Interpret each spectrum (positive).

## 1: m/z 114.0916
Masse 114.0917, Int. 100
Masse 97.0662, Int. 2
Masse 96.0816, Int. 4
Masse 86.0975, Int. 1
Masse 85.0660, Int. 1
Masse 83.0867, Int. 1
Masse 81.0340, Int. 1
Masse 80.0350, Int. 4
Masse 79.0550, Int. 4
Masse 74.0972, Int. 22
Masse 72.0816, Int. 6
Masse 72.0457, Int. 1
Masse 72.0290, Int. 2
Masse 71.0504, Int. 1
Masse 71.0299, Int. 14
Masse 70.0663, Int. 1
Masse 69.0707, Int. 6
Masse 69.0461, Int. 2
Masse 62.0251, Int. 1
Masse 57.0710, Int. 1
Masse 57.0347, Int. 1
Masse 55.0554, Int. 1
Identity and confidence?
Likely formula C6H11NO ([M+H]+, ion C6H12NO+). RT = 504 s.
Peak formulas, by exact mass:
114.0917 = C6H12NO+ precursor
96.0816 = C6H10N+ (loss of H2O)
79.0550 = C6H7+ (loss of H2O + NH3)
72.0816 = C4H10N+ (loss of C2H2O)
69.0707 = C5H9+ (loss of CH3NO)
Ranked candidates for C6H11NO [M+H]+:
Caprolactam, OC1=NCCCCC1 (0.39)
azepan-4-one, O=C1CCCNCC1 (0.03)
2-Acetylpyrrolidine, CC(=O)C1CCCN1 (0.03)
something else (0.55)

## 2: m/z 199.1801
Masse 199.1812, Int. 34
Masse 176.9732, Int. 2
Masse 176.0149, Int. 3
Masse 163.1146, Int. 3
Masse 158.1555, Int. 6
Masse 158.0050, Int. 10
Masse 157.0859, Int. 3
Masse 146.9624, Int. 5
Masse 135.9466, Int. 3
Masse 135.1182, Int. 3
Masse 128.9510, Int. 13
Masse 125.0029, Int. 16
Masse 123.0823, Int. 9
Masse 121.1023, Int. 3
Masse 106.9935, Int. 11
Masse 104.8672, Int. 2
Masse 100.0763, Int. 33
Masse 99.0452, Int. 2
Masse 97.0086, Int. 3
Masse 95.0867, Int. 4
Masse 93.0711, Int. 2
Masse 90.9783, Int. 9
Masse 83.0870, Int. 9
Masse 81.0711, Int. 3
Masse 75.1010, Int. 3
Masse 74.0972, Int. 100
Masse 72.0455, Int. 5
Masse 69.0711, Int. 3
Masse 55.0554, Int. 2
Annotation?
Likely formula C11H22N2O ([M+H]+, ion C11H23N2O+). Likely class: Organic carbonic acids and derivatives. RT = 505 s.
Peak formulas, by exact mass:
199.1812 = C11H23N2O+ precursor
100.0763 = C5H10NO+ (loss of C6H13N)
74.0972 = C4H12N+ (loss of C7H11NO)
72.0455 = C3H6NO+ (loss of C8H17N)
Ranked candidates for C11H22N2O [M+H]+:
3-cyclohexyl-1,1-diethylurea, CCN(CC)C(=O)NC1CCCCC1 (0.45)
something else (0.55)

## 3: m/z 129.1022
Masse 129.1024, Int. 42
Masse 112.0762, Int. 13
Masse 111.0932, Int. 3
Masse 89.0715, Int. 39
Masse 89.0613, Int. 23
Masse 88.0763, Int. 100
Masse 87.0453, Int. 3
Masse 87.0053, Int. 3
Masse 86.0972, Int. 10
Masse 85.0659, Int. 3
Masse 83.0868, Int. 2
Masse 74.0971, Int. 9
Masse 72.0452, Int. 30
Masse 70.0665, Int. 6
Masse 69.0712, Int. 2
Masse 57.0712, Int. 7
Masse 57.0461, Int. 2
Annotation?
The ion is C6H13N2O+. RT = 509 s.
Peak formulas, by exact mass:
129.1024 = C6H13N2O+ precursor
112.0762 = C6H10NO+ (loss of NH3)
89.0715 = C3H9N2O+ (loss of C3H4)
88.0763 = C4H10NO+ (loss of C2H3N)
86.0972 = C5H12N+ (loss of HNCO)
74.0971 = C4H12N+ (loss of C2HNO)
72.0452 = C3H6NO+ (loss of C3H7N)

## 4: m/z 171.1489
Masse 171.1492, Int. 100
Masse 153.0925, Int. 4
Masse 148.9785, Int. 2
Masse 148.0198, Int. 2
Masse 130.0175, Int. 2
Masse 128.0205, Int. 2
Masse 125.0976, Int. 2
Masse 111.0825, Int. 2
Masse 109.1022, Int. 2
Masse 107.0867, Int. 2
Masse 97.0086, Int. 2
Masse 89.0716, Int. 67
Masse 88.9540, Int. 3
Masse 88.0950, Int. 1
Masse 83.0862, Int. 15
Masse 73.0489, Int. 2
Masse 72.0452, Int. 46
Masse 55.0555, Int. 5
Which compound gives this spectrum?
Likely formula C9H18N2O ([M+H]+, ion C9H19N2O+). RT = 509 s.
Peak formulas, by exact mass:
171.1492 = C9H19N2O+ precursor
89.0716 = C3H9N2O+ (loss of C6H10)
83.0862 = C6H11+ (loss of C3H8N2O)
72.0452 = C3H6NO+ (loss of C6H13N)
Ranked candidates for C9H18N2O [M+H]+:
3-Cyclohexyl-1,1-dimethylurea, CN(C)C(=O)NC1CCCCC1 (0.50)
something else (0.50)

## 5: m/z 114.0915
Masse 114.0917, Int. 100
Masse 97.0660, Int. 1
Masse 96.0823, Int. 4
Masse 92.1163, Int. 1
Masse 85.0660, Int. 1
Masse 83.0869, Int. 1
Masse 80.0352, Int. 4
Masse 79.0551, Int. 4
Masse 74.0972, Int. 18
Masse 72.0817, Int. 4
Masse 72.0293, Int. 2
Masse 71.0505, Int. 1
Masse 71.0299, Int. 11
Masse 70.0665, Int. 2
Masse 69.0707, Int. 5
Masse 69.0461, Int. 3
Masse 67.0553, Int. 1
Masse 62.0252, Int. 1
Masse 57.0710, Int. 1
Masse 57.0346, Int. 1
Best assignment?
Likely formula C6H11NO ([M+H]+, ion C6H12NO+). RT = 515 s.
Peak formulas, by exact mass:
114.0917 = C6H12NO+ precursor
85.0660 = C5H9O+ (loss of CH3N)
79.0551 = C6H7+ (loss of H2O + NH3)
72.0817 = C4H10N+ (loss of C2H2O)
69.0707 = C5H9+ (loss of CH3NO)
67.0553 = C5H7+ (loss of CH5NO)
57.0710 = C4H9+ (loss of C2H3NO)
Ranked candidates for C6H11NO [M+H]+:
Caprolactam, OC1=NCCCCC1 (0.39)
azepan-4-one, O=C1CCCNCC1 (0.03)
2-Acetylpyrrolidine, CC(=O)C1CCCN1 (0.03)
something else (0.55)

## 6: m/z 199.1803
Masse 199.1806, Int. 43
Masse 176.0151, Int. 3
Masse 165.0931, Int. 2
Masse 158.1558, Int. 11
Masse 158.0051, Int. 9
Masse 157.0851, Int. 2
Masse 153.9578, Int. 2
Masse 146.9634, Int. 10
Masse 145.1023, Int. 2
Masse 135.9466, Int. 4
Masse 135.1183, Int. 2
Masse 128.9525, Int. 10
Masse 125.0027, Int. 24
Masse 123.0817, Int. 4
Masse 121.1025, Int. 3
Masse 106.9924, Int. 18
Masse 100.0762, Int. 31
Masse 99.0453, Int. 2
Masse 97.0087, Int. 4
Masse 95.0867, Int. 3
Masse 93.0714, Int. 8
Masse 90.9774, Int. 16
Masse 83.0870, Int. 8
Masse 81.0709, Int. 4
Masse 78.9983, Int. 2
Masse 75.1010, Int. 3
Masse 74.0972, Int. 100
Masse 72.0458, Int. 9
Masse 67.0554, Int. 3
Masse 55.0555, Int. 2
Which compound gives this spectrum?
Likely formula C11H22N2O ([M+H]+, ion C11H23N2O+). RT = 516 s.
Peak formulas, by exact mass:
199.1806 = C11H23N2O+ precursor
100.0762 = C5H10NO+ (loss of C6H13N)
81.0709 = C6H9+ (loss of C5H14N2O)
74.0972 = C4H12N+ (loss of C7H11NO)
Ranked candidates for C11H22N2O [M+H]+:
3-cyclohexyl-1,1-diethylurea, CCN(CC)C(=O)NC1CCCCC1 (0.36)
something else (0.64)

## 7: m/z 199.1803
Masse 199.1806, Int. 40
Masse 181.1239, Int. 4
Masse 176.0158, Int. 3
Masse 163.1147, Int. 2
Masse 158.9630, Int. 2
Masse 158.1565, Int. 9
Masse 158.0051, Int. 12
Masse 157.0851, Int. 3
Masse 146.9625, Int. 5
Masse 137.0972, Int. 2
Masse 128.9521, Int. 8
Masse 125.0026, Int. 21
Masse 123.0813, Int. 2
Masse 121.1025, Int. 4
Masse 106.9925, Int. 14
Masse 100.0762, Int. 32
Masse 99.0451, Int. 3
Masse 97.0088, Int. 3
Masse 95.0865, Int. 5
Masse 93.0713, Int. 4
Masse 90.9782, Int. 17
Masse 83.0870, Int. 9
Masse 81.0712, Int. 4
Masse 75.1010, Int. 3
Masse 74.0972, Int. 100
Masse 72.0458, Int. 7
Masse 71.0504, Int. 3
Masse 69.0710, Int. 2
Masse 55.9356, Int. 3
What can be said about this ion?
Likely formula C11H22N2O ([M+H]+, ion C11H23N2O+). Likely class: Organic carbonic acids and derivatives. RT = 527 s.
Peak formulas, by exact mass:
199.1806 = C11H23N2O+ precursor
100.0762 = C5H10NO+ (loss of C6H13N)
95.0865 = C7H11+ (loss of C4H12N2O)
74.0972 = C4H12N+ (loss of C7H11NO)
Ranked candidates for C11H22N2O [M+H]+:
3-cyclohexyl-1,1-diethylurea, CCN(CC)C(=O)NC1CCCCC1 (0.36)
something else (0.64)

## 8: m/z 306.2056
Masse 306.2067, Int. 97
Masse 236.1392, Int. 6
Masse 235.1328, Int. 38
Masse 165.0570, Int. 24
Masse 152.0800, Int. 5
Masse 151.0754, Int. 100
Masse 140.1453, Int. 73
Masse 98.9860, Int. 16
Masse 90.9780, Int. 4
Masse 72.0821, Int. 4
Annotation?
The ion is C18H28NO3+. RT = 529 s.
Peak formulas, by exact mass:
306.2067 = C18H28NO3+ precursor
235.1328 = C14H19O3+ (loss of C4H9N)
151.0754 = C9H11O2+ (loss of C9H17NO)

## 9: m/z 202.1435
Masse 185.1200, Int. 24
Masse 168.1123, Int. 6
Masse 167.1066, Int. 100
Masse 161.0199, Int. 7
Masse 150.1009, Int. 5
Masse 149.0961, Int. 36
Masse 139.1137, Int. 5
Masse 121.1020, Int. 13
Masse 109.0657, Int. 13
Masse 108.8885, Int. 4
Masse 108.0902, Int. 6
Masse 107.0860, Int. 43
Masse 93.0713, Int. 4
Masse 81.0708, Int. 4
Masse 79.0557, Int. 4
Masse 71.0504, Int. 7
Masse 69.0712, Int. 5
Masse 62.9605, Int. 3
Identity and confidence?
Likely formula C10H16O3 ([M+NH4]+, ion C10H20NO3+). RT = 534 s.
Peak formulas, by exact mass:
167.1066 = C10H15O2+ (loss of H2O + NH3)
149.0961 = C10H13O+ (loss of 2 H2O + NH3)
121.1020 = C9H13+ (loss of CH7NO3)
109.0657 = C7H9O+ (loss of C3H11NO2)
107.0860 = C8H11+ (loss of C2H9NO3)
Ranked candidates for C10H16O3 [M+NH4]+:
CC(=O)CCCCC1CCC(=O)O1 (in silico) (0.17)
CC(=O)CCC1CC(=O)OC1(C)C (0.03)
6,6-dimethyl-5-(2-oxopropyl)oxan-2-one, CC(=O)CC1CCC(=O)OC1(C)C (0.03)
something else (0.77)

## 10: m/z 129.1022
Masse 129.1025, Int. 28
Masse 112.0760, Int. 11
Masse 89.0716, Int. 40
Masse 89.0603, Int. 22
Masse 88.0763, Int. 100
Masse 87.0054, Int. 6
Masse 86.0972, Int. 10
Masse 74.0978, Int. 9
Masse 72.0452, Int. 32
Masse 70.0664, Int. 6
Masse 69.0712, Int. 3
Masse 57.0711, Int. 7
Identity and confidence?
The ion is C6H13N2O+. RT = 542 s.
Peak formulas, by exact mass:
129.1025 = C6H13N2O+ precursor
112.0760 = C6H10NO+ (loss of NH3)
89.0716 = C3H9N2O+ (loss of C3H4)
88.0763 = C4H10NO+ (loss of C2H3N)
86.0972 = C5H12N+ (loss of HNCO)
72.0452 = C3H6NO+ (loss of C3H7N)

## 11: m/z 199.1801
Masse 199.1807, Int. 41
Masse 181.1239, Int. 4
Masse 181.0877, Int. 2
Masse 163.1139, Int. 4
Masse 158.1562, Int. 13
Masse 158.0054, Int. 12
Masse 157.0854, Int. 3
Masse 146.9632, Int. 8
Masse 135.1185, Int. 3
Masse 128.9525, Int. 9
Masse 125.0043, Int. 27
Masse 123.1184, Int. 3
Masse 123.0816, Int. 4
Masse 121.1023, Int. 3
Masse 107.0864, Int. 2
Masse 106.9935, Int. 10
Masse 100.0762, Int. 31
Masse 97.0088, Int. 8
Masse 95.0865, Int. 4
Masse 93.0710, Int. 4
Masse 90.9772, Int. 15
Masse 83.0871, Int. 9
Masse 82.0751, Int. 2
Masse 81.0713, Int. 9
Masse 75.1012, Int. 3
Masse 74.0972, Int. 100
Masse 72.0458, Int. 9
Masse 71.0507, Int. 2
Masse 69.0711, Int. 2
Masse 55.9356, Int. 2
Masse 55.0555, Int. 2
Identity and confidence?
Likely formula C11H22N2O ([M+H]+, ion C11H23N2O+). RT = 548 s.
Peak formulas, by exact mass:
199.1807 = C11H23N2O+ precursor
100.0762 = C5H10NO+ (loss of C6H13N)
93.0710 = C7H9+ (loss of C4H14N2O)
74.0972 = C4H12N+ (loss of C7H11NO)
Ranked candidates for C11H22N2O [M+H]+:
3-cyclohexyl-1,1-diethylurea, CCN(CC)C(=O)NC1CCCCC1 (0.36)
something else (0.64)

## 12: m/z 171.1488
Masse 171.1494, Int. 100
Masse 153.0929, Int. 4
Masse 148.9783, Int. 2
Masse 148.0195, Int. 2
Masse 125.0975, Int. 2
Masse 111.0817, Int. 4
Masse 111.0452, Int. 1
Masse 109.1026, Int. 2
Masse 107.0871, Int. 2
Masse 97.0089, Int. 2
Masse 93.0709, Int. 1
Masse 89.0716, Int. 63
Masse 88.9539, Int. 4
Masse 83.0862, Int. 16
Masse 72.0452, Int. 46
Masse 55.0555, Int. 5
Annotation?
Likely formula C9H18N2O ([M+H]+, ion C9H19N2O+). RT = 552 s.
Peak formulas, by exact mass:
171.1494 = C9H19N2O+ precursor
111.0817 = C7H11O+ (loss of C2H8N2)
89.0716 = C3H9N2O+ (loss of C6H10)
83.0862 = C6H11+ (loss of C3H8N2O)
72.0452 = C3H6NO+ (loss of C6H13N)
Ranked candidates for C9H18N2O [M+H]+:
3-Cyclohexyl-1,1-dimethylurea, CN(C)C(=O)NC1CCCCC1 (0.50)
something else (0.50)

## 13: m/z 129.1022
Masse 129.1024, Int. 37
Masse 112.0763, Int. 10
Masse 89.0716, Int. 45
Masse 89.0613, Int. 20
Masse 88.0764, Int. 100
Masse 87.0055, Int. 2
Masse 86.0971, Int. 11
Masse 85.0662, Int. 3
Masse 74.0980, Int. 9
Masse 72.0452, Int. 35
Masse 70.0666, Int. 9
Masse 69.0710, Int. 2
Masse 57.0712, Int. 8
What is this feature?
The ion is C6H13N2O+. RT = 552 s.
Peak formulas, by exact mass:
129.1024 = C6H13N2O+ precursor
112.0763 = C6H10NO+ (loss of NH3)
89.0716 = C3H9N2O+ (loss of C3H4)
88.0764 = C4H10NO+ (loss of C2H3N)
86.0971 = C5H12N+ (loss of HNCO)
72.0452 = C3H6NO+ (loss of C3H7N)

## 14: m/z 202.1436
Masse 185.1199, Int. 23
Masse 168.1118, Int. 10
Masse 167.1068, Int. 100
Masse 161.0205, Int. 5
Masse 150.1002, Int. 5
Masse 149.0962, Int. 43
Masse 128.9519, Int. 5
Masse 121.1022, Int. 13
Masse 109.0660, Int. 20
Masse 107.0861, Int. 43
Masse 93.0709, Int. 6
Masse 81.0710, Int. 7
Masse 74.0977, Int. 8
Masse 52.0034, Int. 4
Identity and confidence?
Likely formula C10H16O3 ([M+NH4]+, ion C10H20NO3+). RT = 555 s.
Peak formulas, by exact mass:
167.1068 = C10H15O2+ (loss of H2O + NH3)
149.0962 = C10H13O+ (loss of 2 H2O + NH3)
121.1022 = C9H13+ (loss of CH7NO3)
109.0660 = C7H9O+ (loss of C3H11NO2)
107.0861 = C8H11+ (loss of C2H9NO3)
93.0709 = C7H9+ (loss of C3H11NO3)
81.0710 = C6H9+ (loss of C4H11NO3)
Ranked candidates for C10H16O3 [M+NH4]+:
CC(=O)CCCCC1CCC(=O)O1 (in silico) (0.17)
CC(=O)CCC1CC(=O)OC1(C)C (0.03)
6,6-dimethyl-5-(2-oxopropyl)oxan-2-one, CC(=O)CC1CCC(=O)OC1(C)C (0.03)
something else (0.77)

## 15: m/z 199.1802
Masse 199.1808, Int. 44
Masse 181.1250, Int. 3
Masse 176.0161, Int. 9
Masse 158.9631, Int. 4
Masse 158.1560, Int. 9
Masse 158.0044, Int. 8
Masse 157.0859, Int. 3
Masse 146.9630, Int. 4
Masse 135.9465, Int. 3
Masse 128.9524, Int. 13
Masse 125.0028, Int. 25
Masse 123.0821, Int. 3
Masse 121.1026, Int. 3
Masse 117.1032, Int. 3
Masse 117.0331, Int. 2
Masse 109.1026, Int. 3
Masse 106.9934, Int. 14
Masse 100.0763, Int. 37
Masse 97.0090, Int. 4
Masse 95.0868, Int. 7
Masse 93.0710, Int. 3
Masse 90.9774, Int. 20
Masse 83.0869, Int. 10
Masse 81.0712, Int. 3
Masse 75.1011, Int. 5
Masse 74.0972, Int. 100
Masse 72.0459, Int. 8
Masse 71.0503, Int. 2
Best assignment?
Likely formula C11H22N2O ([M+H]+, ion C11H23N2O+). RT = 558 s.
Peak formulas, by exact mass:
199.1808 = C11H23N2O+ precursor
100.0763 = C5H10NO+ (loss of C6H13N)
74.0972 = C4H12N+ (loss of C7H11NO)
Ranked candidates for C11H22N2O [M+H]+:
3-cyclohexyl-1,1-diethylurea, CCN(CC)C(=O)NC1CCCCC1 (0.36)
something else (0.64)

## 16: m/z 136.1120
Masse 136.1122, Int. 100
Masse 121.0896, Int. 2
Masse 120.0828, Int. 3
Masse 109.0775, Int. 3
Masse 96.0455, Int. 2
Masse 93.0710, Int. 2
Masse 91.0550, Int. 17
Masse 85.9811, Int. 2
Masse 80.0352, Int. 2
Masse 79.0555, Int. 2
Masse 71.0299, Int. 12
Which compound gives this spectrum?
The ion is C9H14N+. RT = 558 s.
Peak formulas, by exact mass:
136.1122 = C9H14N+ precursor
121.0896 = C8H11N+•
93.0710 = C7H9+ (loss of C2H5N)
91.0550 = C7H7+ (loss of C2H7N)

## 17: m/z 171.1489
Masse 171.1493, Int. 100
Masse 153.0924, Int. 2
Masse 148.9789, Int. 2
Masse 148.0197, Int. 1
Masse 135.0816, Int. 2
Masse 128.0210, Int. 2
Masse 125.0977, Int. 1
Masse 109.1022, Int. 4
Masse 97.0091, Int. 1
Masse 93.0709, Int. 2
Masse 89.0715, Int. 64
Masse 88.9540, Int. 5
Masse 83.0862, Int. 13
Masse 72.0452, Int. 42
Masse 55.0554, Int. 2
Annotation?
Likely formula C9H18N2O ([M+H]+, ion C9H19N2O+). RT = 562 s.
Peak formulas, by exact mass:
171.1493 = C9H19N2O+ precursor
109.1022 = C8H13+ (loss of CH6N2O)
89.0715 = C3H9N2O+ (loss of C6H10)
83.0862 = C6H11+ (loss of C3H8N2O)
72.0452 = C3H6NO+ (loss of C6H13N)
Ranked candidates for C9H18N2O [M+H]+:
3-Cyclohexyl-1,1-dimethylurea, CN(C)C(=O)NC1CCCCC1 (0.50)
something else (0.50)

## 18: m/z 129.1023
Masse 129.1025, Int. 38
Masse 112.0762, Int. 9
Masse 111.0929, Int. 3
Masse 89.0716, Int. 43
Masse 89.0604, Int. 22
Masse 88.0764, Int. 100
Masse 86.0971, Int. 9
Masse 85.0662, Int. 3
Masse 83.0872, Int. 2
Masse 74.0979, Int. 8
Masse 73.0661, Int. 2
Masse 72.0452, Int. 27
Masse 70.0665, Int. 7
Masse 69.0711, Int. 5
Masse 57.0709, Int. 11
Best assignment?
The ion is C6H13N2O+. RT = 564 s.
Peak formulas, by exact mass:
129.1025 = C6H13N2O+ precursor
112.0762 = C6H10NO+ (loss of NH3)
89.0716 = C3H9N2O+ (loss of C3H4)
88.0764 = C4H10NO+ (loss of C2H3N)
86.0971 = C5H12N+ (loss of HNCO)
72.0452 = C3H6NO+ (loss of C3H7N)
57.0709 = C4H9+ (loss of C2H4N2O)

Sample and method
Source given for the study: Law enforcement seizures, Powder
Study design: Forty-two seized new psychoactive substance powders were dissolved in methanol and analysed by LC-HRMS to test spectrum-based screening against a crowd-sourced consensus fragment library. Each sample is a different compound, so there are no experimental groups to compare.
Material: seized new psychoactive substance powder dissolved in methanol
Extract: methanol
Project: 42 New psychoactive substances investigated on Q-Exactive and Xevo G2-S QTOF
Tags: new psychoactive substances, NPS, data dependent acquisition, data independent acquisition
